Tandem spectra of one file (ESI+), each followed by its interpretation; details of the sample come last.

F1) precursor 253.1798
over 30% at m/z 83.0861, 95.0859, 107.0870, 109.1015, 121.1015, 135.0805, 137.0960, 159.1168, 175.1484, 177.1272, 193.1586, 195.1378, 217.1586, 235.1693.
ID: Main product ions: 217.1586 C15H21O+, 109.1015 C8H13+, 83.0861 C6H11+. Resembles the [M+H-H2O]+ spectrum of 5-hydroxyculmorin (CC1(C)C(O)CCC2(C)C3C(O)CC2(C)C(O)C31, m/z 237.1849); the precursor differs by +O. Ion formula C15H25O3+. The link is tentative. Observed at 4.4 min.

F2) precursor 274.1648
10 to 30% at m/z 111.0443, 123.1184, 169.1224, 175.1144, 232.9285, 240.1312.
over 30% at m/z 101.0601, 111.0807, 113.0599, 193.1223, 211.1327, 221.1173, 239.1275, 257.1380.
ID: Ion formula C13H24NO5+; adduct and structure open. Observed at 2.7 min.

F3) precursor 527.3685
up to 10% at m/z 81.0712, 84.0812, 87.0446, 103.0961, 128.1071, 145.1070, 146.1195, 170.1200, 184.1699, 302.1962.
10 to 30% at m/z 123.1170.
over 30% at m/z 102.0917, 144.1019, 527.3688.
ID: Ion C28H51N2O7+, likely [M+H]+ of C28H50N2O7; structure open. Observed at 1.9 min.
Ranked candidates for C28H50N2O7 [M+H]+: CC(=O)OCCN1C(C)(C)CC(OC(=O)CCC(=O)OC2CC(C)(C)N(CCO)C(C)(C)C2)CC1(C)C (in silico), p=13%; other, p=87%

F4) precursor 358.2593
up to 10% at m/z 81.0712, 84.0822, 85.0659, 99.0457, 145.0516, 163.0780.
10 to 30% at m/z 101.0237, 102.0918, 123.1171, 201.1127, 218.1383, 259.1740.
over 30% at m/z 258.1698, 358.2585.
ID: Ion C19H36NO5+, likely [M+H]+ of C19H35NO5; structure open. Observed at 2.9 min.
Ranked candidates for C19H35NO5 [M+H]+: CCCCOC(=O)CCC(=O)OCCN1C(C)(C)CC(O)CC1(C)C (in silico), p=20%; CC(C)COC(=O)CCC(=O)OCCN1C(C)(C)CC(O)CC1(C)C (in silico), p=3%; other, p=77%

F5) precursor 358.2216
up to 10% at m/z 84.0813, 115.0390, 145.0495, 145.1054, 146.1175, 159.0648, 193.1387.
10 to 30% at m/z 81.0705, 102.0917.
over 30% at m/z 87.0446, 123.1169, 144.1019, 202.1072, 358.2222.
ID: Ion formula C18H32NO6+; adduct and structure open. Observed at 2.2 min.

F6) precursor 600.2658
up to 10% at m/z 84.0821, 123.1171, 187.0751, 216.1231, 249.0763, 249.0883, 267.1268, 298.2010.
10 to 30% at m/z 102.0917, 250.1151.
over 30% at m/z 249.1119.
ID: Main product ions: 249.1119 C14H17O4+, 216.1231 C10H18NO4+. Ion formula C28H42NO13+; adduct and structure open. Likely class: Lignan glycosides. Observed at 2.4 min.

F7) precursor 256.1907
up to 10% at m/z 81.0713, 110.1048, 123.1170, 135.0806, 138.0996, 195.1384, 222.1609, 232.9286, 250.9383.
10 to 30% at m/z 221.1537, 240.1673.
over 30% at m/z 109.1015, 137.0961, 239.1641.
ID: Fragments: 239.1641 C14H23O3+, 137.0961 C9H13O+, 109.1015 C8H13+. Ion C14H26NO3+, likely [M+NH4]+ of C14H22O3; structure open. Observed at 4.5 min.

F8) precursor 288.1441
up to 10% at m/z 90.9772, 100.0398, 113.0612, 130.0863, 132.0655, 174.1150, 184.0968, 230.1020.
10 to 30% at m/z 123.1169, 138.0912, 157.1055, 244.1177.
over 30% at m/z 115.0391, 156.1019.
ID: Peaks explained: 244.1177 C11H18NO5+, 230.1020 C10H16NO5+, 156.1019 C8H14NO2+, 138.0912 C8H12NO+, 130.0863 C6H12NO2+, 115.0391 C5H7O3+. Ion formula C13H22NO6+; adduct and structure open. Observed at 2.5 min.

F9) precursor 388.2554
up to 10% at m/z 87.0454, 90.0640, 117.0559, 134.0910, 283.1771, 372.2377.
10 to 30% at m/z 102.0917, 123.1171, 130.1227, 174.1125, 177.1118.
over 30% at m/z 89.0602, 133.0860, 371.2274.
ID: Ion formula C16H38NO9+; adduct and structure open. Likely class: Organooxygen compounds. Observed at 2.0 min.

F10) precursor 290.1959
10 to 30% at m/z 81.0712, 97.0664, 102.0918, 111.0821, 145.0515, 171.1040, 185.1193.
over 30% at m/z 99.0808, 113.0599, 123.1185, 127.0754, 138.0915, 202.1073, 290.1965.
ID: Ion formula C14H28NO5+; adduct and structure open. This ion alone may not settle the call. Observed at 2.7 min.

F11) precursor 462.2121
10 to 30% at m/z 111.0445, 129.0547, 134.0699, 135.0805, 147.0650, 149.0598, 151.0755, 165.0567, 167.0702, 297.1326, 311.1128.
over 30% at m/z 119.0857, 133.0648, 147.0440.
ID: Peaks explained: 147.0440 C9H7O2+, 135.0805 C9H11O+, 133.0648 C9H9O+, 119.0857 C9H11+. Ion C24H32NO8+, likely [M+NH4]+ of C24H28O8; structure open. Observed at 4.1 min.

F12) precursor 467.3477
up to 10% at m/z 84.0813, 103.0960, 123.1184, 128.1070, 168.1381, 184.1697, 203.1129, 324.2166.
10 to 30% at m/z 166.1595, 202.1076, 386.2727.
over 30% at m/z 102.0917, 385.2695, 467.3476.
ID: Ion formula C26H47N2O5+; adduct and structure open. This ion alone may not settle the call. Observed at 1.8 min.

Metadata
Listed for the study as a whole: Homo sapiens, environmental samples
Mass spectrometer: Orbitrap (Q-Exactive)
Preparation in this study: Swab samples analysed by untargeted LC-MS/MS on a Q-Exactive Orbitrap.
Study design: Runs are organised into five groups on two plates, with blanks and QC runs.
Material: swab
Accession: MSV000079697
